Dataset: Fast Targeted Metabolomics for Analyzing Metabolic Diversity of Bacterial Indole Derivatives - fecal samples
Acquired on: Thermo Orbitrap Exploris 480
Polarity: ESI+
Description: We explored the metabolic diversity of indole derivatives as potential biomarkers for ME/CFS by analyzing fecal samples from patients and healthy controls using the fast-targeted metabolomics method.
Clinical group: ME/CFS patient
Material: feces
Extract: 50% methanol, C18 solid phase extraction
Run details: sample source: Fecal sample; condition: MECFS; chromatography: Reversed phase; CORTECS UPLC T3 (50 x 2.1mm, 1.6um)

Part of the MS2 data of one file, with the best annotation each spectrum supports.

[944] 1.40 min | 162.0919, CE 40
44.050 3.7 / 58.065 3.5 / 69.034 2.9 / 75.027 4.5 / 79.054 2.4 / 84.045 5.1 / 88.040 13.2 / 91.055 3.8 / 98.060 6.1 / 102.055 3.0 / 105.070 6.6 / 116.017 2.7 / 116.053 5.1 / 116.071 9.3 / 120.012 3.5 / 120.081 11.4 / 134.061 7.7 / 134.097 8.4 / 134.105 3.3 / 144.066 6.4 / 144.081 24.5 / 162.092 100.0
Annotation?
Ion formula C10H12NO+; adduct and structure open. (p = 0.97).
Assigned peaks: m/z 44.050 C2H6N+; m/z 58.065 C3H8N+; m/z 69.034 C4H5O+; m/z 79.054 C6H7+; m/z 84.045 C4H6NO+; m/z 91.055 C7H7+; m/z 98.060 C5H8NO+; m/z 105.070 C8H9+; m/z 120.081 C8H10N+; m/z 134.061 C8H8NO+; m/z 134.097 C9H12N+; m/z 144.081 C10H10N+; m/z 162.092 C10H12NO+ precursor

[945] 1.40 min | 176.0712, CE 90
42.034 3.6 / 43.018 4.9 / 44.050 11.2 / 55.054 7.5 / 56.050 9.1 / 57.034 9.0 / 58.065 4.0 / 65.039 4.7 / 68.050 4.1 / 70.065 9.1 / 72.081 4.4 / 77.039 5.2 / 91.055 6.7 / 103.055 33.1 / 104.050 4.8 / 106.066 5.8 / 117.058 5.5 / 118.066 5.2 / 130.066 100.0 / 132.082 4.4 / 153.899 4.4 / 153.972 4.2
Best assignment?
Ion C10H10NO2+, likely [M+H]+ of C10H9NO2; structure open. (p = 0.98).
Assigned peaks: m/z 43.018 C2H3O+; m/z 44.050 C2H6N+; m/z 55.054 C4H7+; m/z 56.050 C3H6N+; m/z 57.034 C3H5O+; m/z 65.039 C5H5+; m/z 68.050 C4H6N+; m/z 77.039 C6H5+; m/z 91.055 C7H7+; m/z 103.055 C8H7+; m/z 104.050 C7H6N+; m/z 106.066 C7H8N+; m/z 118.066 C8H8N+; m/z 130.066 C9H8N+; m/z 132.082 C9H10N+

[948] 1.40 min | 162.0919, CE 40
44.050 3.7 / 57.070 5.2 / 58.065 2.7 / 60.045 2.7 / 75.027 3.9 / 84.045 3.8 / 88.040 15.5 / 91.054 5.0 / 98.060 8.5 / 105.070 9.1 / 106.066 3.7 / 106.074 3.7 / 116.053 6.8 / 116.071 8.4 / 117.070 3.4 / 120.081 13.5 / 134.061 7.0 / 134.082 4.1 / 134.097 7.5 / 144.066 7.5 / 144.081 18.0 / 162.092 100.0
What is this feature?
Ion formula C10H12NO+; adduct and structure open. (p = 0.97).
Assigned peaks: m/z 44.050 C2H6N+; m/z 57.070 C4H9+; m/z 58.065 C3H8N+; m/z 60.045 C2H6NO+; m/z 84.045 C4H6NO+; m/z 91.054 C7H7+; m/z 98.060 C5H8NO+; m/z 105.070 C8H9+; m/z 106.066 C7H8N+; m/z 117.070 C9H9+; m/z 120.081 C8H10N+; m/z 134.061 C8H8NO+; m/z 134.097 C9H12N+; m/z 144.081 C10H10N+; m/z 162.092 C10H12NO+ precursor

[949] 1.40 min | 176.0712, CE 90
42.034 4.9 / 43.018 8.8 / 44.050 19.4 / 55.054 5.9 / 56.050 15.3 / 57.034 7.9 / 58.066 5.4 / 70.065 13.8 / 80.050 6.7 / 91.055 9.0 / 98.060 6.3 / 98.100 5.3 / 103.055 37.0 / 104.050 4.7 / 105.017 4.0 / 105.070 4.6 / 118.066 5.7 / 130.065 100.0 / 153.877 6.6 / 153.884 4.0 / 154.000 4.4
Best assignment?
Ion C10H10NO2+, likely [M+H]+ of C10H9NO2; structure open. (p = 0.97).
Assigned peaks: m/z 42.034 C2H4N+; m/z 43.018 C2H3O+; m/z 44.050 C2H6N+; m/z 55.054 C4H7+; m/z 56.050 C3H6N+; m/z 57.034 C3H5O+; m/z 80.050 C5H6N+; m/z 91.055 C7H7+; m/z 103.055 C8H7+; m/z 104.050 C7H6N+; m/z 105.070 C8H9+; m/z 118.066 C8H8N+; m/z 130.065 C9H8N+

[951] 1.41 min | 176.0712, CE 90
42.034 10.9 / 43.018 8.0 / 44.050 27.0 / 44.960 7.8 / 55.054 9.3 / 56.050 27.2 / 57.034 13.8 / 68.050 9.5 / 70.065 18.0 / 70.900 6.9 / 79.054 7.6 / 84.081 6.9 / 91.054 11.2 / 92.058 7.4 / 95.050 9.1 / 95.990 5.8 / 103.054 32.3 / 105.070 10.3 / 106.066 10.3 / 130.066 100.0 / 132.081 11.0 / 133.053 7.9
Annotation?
Ion C10H10NO2+, likely [M+H]+ of C10H9NO2; structure open. (p = 0.75).
Assigned peaks: m/z 42.034 C2H4N+; m/z 43.018 C2H3O+; m/z 44.050 C2H6N+; m/z 55.054 C4H7+; m/z 56.050 C3H6N+; m/z 57.034 C3H5O+; m/z 68.050 C4H6N+; m/z 79.054 C6H7+; m/z 91.054 C7H7+; m/z 95.050 C6H7O+; m/z 103.054 C8H7+; m/z 105.070 C8H9+; m/z 106.066 C7H8N+; m/z 130.066 C9H8N+; m/z 132.081 C9H10N+

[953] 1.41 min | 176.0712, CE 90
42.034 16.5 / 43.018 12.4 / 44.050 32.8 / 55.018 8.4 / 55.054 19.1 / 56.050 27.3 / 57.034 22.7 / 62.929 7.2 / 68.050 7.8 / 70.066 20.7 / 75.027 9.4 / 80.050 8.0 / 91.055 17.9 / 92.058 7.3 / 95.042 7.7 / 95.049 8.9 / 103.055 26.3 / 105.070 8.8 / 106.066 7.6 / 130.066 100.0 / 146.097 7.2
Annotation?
Ion C10H10NO2+, likely [M+H]+ of C10H9NO2; structure open. (p = 0.96).
Assigned peaks: m/z 42.034 C2H4N+; m/z 43.018 C2H3O+; m/z 44.050 C2H6N+; m/z 55.018 C3H3O+; m/z 55.054 C4H7+; m/z 56.050 C3H6N+; m/z 57.034 C3H5O+; m/z 68.050 C4H6N+; m/z 80.050 C5H6N+; m/z 91.055 C7H7+; m/z 95.049 C6H7O+; m/z 103.055 C8H7+; m/z 105.070 C8H9+; m/z 106.066 C7H8N+; m/z 130.066 C9H8N+

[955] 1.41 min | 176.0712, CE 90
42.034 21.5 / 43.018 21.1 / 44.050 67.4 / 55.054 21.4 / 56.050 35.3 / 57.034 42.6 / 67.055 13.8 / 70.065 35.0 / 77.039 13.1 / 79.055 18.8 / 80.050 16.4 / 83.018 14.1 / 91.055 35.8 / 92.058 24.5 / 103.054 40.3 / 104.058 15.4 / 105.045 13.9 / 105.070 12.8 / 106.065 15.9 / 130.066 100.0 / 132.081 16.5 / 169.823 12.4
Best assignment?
Ion C10H10NO2+, likely [M+H]+ of C10H9NO2; structure open. (p = 0.76).
Assigned peaks: m/z 42.034 C2H4N+; m/z 43.018 C2H3O+; m/z 44.050 C2H6N+; m/z 55.054 C4H7+; m/z 56.050 C3H6N+; m/z 57.034 C3H5O+; m/z 67.055 C5H7+; m/z 77.039 C6H5+; m/z 79.055 C6H7+; m/z 80.050 C5H6N+; m/z 91.055 C7H7+; m/z 103.054 C8H7+; m/z 105.070 C8H9+; m/z 106.065 C7H8N+; m/z 130.066 C9H8N+; m/z 132.081 C9H10N+

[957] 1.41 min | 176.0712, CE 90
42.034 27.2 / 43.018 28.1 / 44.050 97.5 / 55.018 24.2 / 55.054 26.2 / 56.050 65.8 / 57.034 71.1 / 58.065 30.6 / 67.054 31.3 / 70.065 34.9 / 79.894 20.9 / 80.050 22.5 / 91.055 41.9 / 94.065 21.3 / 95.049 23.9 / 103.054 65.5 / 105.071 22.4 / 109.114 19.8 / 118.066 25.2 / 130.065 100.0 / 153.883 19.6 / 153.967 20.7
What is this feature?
Ion C10H10NO2+, likely [M+H]+ of C10H9NO2; structure open. (p = 0.75).
Assigned peaks: m/z 42.034 C2H4N+; m/z 43.018 C2H3O+; m/z 44.050 C2H6N+; m/z 55.018 C3H3O+; m/z 55.054 C4H7+; m/z 56.050 C3H6N+; m/z 57.034 C3H5O+; m/z 67.054 C5H7+; m/z 80.050 C5H6N+; m/z 91.055 C7H7+; m/z 94.065 C6H8N+; m/z 95.049 C6H7O+; m/z 103.054 C8H7+; m/z 105.071 C8H9+; m/z 118.066 C8H8N+; m/z 130.065 C9H8N+

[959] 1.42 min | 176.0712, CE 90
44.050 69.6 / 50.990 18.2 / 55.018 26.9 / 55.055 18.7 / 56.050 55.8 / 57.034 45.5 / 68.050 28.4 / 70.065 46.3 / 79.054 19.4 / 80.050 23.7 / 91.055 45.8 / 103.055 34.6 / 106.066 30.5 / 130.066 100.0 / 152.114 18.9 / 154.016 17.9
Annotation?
Ion formula C10H10NO2+; adduct and structure open. (p = 0.97).
Assigned peaks: m/z 44.050 C2H6N+; m/z 55.018 C3H3O+; m/z 55.055 C4H7+; m/z 56.050 C3H6N+; m/z 57.034 C3H5O+; m/z 68.050 C4H6N+; m/z 79.054 C6H7+; m/z 80.050 C5H6N+; m/z 91.055 C7H7+; m/z 103.055 C8H7+; m/z 106.066 C7H8N+; m/z 130.066 C9H8N+

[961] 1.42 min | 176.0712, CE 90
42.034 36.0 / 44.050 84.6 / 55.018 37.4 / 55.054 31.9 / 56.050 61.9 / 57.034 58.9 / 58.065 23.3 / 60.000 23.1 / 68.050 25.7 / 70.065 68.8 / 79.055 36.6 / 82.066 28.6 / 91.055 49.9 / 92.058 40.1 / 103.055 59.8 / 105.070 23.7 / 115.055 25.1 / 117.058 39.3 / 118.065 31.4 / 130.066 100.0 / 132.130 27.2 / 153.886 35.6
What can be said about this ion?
Ion C10H10NO2+, likely [M+H]+ of C10H9NO2; structure open. (p = 0.84).
Possible structures for C10H9NO2 [M+H]+ (probability): Indole-3-acetic acid, O=C(O)Cc1c[nH]c2ccccc12 (16%); carfimate, C#CC(OC(N)=O)c1ccccc1 (5%); 1H-indol-3-ylmethyl formate, O=COCc1c[nH]c2ccccc12 (4%); other (75%)
Assigned peaks: m/z 42.034 C2H4N+; m/z 44.050 C2H6N+; m/z 55.018 C3H3O+; m/z 55.054 C4H7+; m/z 56.050 C3H6N+; m/z 57.034 C3H5O+; m/z 68.050 C4H6N+; m/z 79.055 C6H7+; m/z 91.055 C7H7+; m/z 103.055 C8H7+; m/z 105.070 C8H9+; m/z 115.055 C9H7+; m/z 117.058 C8H7N+•; m/z 118.065 C8H8N+; m/z 130.066 C9H8N+

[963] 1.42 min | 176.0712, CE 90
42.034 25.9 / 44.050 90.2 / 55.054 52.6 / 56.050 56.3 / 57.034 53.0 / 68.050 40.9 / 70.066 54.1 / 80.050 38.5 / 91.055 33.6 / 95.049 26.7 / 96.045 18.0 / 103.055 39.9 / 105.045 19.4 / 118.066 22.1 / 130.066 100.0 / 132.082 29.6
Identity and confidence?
Ion C10H10NO2+, likely [M+H]+ of C10H9NO2; structure open. (p = 0.75).
Assigned peaks: m/z 42.034 C2H4N+; m/z 44.050 C2H6N+; m/z 55.054 C4H7+; m/z 56.050 C3H6N+; m/z 57.034 C3H5O+; m/z 68.050 C4H6N+; m/z 80.050 C5H6N+; m/z 91.055 C7H7+; m/z 95.049 C6H7O+; m/z 96.045 C5H6NO+; m/z 103.055 C8H7+; m/z 118.066 C8H8N+; m/z 130.066 C9H8N+; m/z 132.082 C9H10N+

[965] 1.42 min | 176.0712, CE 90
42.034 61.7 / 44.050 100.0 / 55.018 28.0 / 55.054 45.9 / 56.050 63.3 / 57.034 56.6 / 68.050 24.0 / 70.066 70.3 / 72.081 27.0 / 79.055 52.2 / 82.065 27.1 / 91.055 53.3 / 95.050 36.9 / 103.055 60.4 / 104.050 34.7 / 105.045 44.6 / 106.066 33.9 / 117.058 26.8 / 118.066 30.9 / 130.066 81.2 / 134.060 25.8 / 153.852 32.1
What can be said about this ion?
Ion C10H10NO2+, likely [M+H]+ of C10H9NO2; structure open. (p = 0.87).
Possible structures for C10H9NO2 [M+H]+ (probability): Indole-3-acetic acid, O=C(O)Cc1c[nH]c2ccccc12 (13%); other (87%)
Assigned peaks: m/z 42.034 C2H4N+; m/z 44.050 C2H6N+; m/z 55.018 C3H3O+; m/z 55.054 C4H7+; m/z 56.050 C3H6N+; m/z 57.034 C3H5O+; m/z 68.050 C4H6N+; m/z 79.055 C6H7+; m/z 91.055 C7H7+; m/z 95.050 C6H7O+; m/z 103.055 C8H7+; m/z 104.050 C7H6N+; m/z 106.066 C7H8N+; m/z 117.058 C8H7N+•; m/z 118.066 C8H8N+; m/z 130.066 C9H8N+; m/z 134.060 C8H8NO+

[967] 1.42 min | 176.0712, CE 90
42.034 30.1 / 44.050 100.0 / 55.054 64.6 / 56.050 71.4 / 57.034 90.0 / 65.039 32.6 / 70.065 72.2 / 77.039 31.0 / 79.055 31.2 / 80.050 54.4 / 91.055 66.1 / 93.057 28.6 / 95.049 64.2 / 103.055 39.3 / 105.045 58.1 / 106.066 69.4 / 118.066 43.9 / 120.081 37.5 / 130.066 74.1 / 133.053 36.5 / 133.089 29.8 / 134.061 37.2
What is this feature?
Ion formula C10H10NO2+; adduct and structure open. (p = 1.00).
Assigned peaks: m/z 42.034 C2H4N+; m/z 44.050 C2H6N+; m/z 55.054 C4H7+; m/z 56.050 C3H6N+; m/z 57.034 C3H5O+; m/z 65.039 C5H5+; m/z 77.039 C6H5+; m/z 79.055 C6H7+; m/z 80.050 C5H6N+; m/z 91.055 C7H7+; m/z 93.057 C6H7N+•; m/z 95.049 C6H7O+; m/z 103.055 C8H7+; m/z 106.066 C7H8N+; m/z 118.066 C8H8N+; m/z 120.081 C8H10N+; m/z 130.066 C9H8N+; m/z 133.053 C8H7NO+•; m/z 134.061 C8H8NO+

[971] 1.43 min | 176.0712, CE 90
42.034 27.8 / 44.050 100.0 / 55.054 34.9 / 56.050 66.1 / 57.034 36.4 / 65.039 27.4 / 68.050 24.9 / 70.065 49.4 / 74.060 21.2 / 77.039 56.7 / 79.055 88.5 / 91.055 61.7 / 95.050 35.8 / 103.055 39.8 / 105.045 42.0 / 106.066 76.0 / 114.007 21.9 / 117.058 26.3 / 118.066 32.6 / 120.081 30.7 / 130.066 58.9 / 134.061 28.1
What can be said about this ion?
Ion formula C10H10NO2+; adduct and structure open. (p = 1.00).
Assigned peaks: m/z 42.034 C2H4N+; m/z 44.050 C2H6N+; m/z 55.054 C4H7+; m/z 56.050 C3H6N+; m/z 57.034 C3H5O+; m/z 65.039 C5H5+; m/z 68.050 C4H6N+; m/z 77.039 C6H5+; m/z 79.055 C6H7+; m/z 91.055 C7H7+; m/z 95.050 C6H7O+; m/z 103.055 C8H7+; m/z 106.066 C7H8N+; m/z 117.058 C8H7N+•; m/z 118.066 C8H8N+; m/z 120.081 C8H10N+; m/z 130.066 C9H8N+; m/z 134.061 C8H8NO+

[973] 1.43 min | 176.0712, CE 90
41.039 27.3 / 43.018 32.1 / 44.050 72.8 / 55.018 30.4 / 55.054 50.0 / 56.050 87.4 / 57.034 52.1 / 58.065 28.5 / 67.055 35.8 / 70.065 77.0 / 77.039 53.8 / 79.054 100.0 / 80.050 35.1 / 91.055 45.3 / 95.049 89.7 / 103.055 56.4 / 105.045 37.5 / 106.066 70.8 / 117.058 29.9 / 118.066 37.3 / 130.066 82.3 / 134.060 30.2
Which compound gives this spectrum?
Ion formula C10H10NO2+; adduct and structure open. (p = 1.00).
Assigned peaks: m/z 41.039 C3H5+; m/z 43.018 C2H3O+; m/z 44.050 C2H6N+; m/z 55.018 C3H3O+; m/z 55.054 C4H7+; m/z 56.050 C3H6N+; m/z 57.034 C3H5O+; m/z 67.055 C5H7+; m/z 77.039 C6H5+; m/z 79.054 C6H7+; m/z 80.050 C5H6N+; m/z 91.055 C7H7+; m/z 95.049 C6H7O+; m/z 103.055 C8H7+; m/z 106.066 C7H8N+; m/z 117.058 C8H7N+•; m/z 118.066 C8H8N+; m/z 130.066 C9H8N+; m/z 134.060 C8H8NO+

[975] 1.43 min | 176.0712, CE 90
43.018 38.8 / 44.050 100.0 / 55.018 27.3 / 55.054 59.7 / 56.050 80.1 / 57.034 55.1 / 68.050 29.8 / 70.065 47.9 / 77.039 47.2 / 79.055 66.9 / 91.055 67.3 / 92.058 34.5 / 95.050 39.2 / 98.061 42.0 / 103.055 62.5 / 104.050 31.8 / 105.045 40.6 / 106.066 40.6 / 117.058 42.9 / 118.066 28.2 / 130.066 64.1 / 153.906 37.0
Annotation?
Ion C10H10NO2+, likely [M+H]+ of C10H9NO2; structure open. (p = 0.75).
Assigned peaks: m/z 43.018 C2H3O+; m/z 44.050 C2H6N+; m/z 55.018 C3H3O+; m/z 55.054 C4H7+; m/z 56.050 C3H6N+; m/z 57.034 C3H5O+; m/z 68.050 C4H6N+; m/z 77.039 C6H5+; m/z 79.055 C6H7+; m/z 91.055 C7H7+; m/z 95.050 C6H7O+; m/z 103.055 C8H7+; m/z 104.050 C7H6N+; m/z 106.066 C7H8N+; m/z 117.058 C8H7N+•; m/z 118.066 C8H8N+; m/z 130.066 C9H8N+

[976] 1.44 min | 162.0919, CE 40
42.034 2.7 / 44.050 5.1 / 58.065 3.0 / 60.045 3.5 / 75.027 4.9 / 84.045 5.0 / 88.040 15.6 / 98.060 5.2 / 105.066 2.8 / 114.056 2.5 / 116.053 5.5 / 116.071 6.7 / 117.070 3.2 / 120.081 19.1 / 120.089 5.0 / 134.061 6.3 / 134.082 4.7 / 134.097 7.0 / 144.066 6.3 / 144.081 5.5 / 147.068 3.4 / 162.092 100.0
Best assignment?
Ion formula C10H12NO+; adduct and structure open. (p = 0.97).
Assigned peaks: m/z 42.034 C2H4N+; m/z 44.050 C2H6N+; m/z 58.065 C3H8N+; m/z 60.045 C2H6NO+; m/z 84.045 C4H6NO+; m/z 98.060 C5H8NO+; m/z 117.070 C9H9+; m/z 120.081 C8H10N+; m/z 134.061 C8H8NO+; m/z 134.097 C9H12N+; m/z 144.081 C10H10N+; m/z 147.068 C9H9NO+•; m/z 162.092 C10H12NO+ precursor

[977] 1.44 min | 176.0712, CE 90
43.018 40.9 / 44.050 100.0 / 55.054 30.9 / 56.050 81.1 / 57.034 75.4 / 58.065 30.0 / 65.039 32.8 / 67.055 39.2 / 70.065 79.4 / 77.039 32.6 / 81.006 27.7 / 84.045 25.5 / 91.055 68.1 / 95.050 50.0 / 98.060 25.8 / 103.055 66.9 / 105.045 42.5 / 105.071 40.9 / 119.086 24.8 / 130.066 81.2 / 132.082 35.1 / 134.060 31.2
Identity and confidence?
Ion formula C10H10NO2+; adduct and structure open. (p = 1.00).
Assigned peaks: m/z 43.018 C2H3O+; m/z 44.050 C2H6N+; m/z 55.054 C4H7+; m/z 56.050 C3H6N+; m/z 57.034 C3H5O+; m/z 65.039 C5H5+; m/z 67.055 C5H7+; m/z 77.039 C6H5+; m/z 84.045 C4H6NO+; m/z 91.055 C7H7+; m/z 95.050 C6H7O+; m/z 103.055 C8H7+; m/z 105.071 C8H9+; m/z 130.066 C9H8N+; m/z 132.082 C9H10N+; m/z 134.060 C8H8NO+

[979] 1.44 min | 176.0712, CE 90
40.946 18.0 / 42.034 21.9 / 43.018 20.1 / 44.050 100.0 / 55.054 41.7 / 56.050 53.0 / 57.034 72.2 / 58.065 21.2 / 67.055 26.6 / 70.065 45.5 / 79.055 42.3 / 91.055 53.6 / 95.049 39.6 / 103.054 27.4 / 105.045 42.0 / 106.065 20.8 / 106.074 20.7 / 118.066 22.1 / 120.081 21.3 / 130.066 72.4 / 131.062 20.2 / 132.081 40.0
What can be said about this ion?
Ion formula C10H10NO2+; adduct and structure open. (p = 1.00).
Assigned peaks: m/z 42.034 C2H4N+; m/z 43.018 C2H3O+; m/z 44.050 C2H6N+; m/z 55.054 C4H7+; m/z 56.050 C3H6N+; m/z 57.034 C3H5O+; m/z 67.055 C5H7+; m/z 79.055 C6H7+; m/z 91.055 C7H7+; m/z 95.049 C6H7O+; m/z 103.054 C8H7+; m/z 106.065 C7H8N+; m/z 118.066 C8H8N+; m/z 120.081 C8H10N+; m/z 130.066 C9H8N+; m/z 132.081 C9H10N+

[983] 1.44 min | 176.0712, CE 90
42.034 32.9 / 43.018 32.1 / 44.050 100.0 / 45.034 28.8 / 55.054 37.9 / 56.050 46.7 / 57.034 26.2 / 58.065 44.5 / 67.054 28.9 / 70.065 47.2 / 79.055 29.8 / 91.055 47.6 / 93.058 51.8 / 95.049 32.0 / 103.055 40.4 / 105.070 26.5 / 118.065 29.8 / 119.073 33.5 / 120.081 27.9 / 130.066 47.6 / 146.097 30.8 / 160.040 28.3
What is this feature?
Ion formula C10H10NO2+; adduct and structure open. (p = 0.95).
Assigned peaks: m/z 42.034 C2H4N+; m/z 43.018 C2H3O+; m/z 44.050 C2H6N+; m/z 45.034 C2H5O+; m/z 55.054 C4H7+; m/z 56.050 C3H6N+; m/z 57.034 C3H5O+; m/z 67.054 C5H7+; m/z 79.055 C6H7+; m/z 91.055 C7H7+; m/z 93.058 C6H7N+•; m/z 95.049 C6H7O+; m/z 103.055 C8H7+; m/z 105.070 C8H9+; m/z 118.065 C8H8N+; m/z 119.073 C8H9N+•; m/z 120.081 C8H10N+; m/z 130.066 C9H8N+; m/z 160.040 C9H6NO2+

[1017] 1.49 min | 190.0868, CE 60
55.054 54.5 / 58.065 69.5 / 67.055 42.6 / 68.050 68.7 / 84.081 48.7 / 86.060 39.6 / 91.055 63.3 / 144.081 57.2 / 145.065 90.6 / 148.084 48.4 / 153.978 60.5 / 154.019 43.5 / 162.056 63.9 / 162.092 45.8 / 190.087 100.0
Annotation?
Ion formula C11H12NO2+; adduct and structure open. (p = 0.93).
Assigned peaks: m/z 55.054 C4H7+; m/z 58.065 C3H8N+; m/z 67.055 C5H7+; m/z 68.050 C4H6N+; m/z 86.060 C4H8NO+; m/z 91.055 C7H7+; m/z 144.081 C10H10N+; m/z 145.065 C10H9O+; m/z 162.056 C9H8NO2+; m/z 162.092 C10H12NO+; m/z 190.087 C11H12NO2+ precursor

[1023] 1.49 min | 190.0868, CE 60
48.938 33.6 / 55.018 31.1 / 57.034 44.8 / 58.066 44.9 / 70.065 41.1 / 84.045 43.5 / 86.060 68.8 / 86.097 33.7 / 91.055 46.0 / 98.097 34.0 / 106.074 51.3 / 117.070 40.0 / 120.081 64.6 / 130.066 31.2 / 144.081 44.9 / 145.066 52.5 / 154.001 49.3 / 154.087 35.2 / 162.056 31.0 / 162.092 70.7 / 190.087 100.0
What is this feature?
Ion formula C11H12NO2+; adduct and structure open. (p = 0.93).
Possible structures for C11H13NO3 [M+H-H2O]+ (probability): Phenylpropionylglycine, O=C(O)CNC(=O)CCc1ccccc1 (6%); N-acetylphenylalanine, CC(=O)NC(Cc1ccccc1)C(=O)O (4%); other (90%)
Assigned peaks: m/z 55.018 C3H3O+; m/z 57.034 C3H5O+; m/z 58.066 C3H8N+; m/z 70.065 C4H8N+; m/z 84.045 C4H6NO+; m/z 86.060 C4H8NO+; m/z 91.055 C7H7+; m/z 117.070 C9H9+; m/z 120.081 C8H10N+; m/z 130.066 C9H8N+; m/z 144.081 C10H10N+; m/z 145.066 C10H9O+; m/z 162.056 C9H8NO2+; m/z 162.092 C10H12NO+; m/z 190.087 C11H12NO2+ precursor

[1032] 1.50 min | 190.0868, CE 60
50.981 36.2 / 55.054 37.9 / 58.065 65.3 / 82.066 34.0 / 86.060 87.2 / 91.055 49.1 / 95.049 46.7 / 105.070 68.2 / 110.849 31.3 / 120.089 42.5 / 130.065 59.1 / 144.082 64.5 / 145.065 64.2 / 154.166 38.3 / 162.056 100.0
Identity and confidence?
Ion formula C11H12NO2+; adduct and structure open. (p = 0.94).
Assigned peaks: m/z 55.054 C4H7+; m/z 58.065 C3H8N+; m/z 82.066 C5H8N+; m/z 86.060 C4H8NO+; m/z 91.055 C7H7+; m/z 95.049 C6H7O+; m/z 105.070 C8H9+; m/z 130.065 C9H8N+; m/z 144.082 C10H10N+; m/z 145.065 C10H9O+; m/z 162.056 C9H8NO2+

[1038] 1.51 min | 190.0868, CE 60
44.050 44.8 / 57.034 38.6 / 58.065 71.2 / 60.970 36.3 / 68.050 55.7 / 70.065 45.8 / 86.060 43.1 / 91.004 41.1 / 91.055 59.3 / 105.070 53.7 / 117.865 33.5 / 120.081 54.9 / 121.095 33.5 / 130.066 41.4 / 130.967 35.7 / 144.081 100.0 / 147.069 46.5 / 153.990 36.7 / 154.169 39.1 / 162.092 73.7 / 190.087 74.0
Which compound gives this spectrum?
Ion C11H12NO2+, likely [M+H]+ of C11H11NO2; structure open. (p = 0.73).
Assigned peaks: m/z 44.050 C2H6N+; m/z 57.034 C3H5O+; m/z 58.065 C3H8N+; m/z 68.050 C4H6N+; m/z 70.065 C4H8N+; m/z 86.060 C4H8NO+; m/z 91.055 C7H7+; m/z 105.070 C8H9+; m/z 120.081 C8H10N+; m/z 130.066 C9H8N+; m/z 144.081 C10H10N+; m/z 147.069 C9H9NO+•; m/z 162.092 C10H12NO+; m/z 190.087 C11H12NO2+ precursor

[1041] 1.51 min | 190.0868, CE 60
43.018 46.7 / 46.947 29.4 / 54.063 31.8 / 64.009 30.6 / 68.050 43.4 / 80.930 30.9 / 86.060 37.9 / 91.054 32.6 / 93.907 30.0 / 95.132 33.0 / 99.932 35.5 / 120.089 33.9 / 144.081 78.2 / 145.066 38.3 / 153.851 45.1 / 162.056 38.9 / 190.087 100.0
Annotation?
Ion formula C11H12NO2+; adduct and structure open. (p = 0.90).
Assigned peaks: m/z 43.018 C2H3O+; m/z 68.050 C4H6N+; m/z 86.060 C4H8NO+; m/z 91.054 C7H7+; m/z 144.081 C10H10N+; m/z 145.066 C10H9O+; m/z 162.056 C9H8NO2+; m/z 190.087 C11H12NO2+ precursor
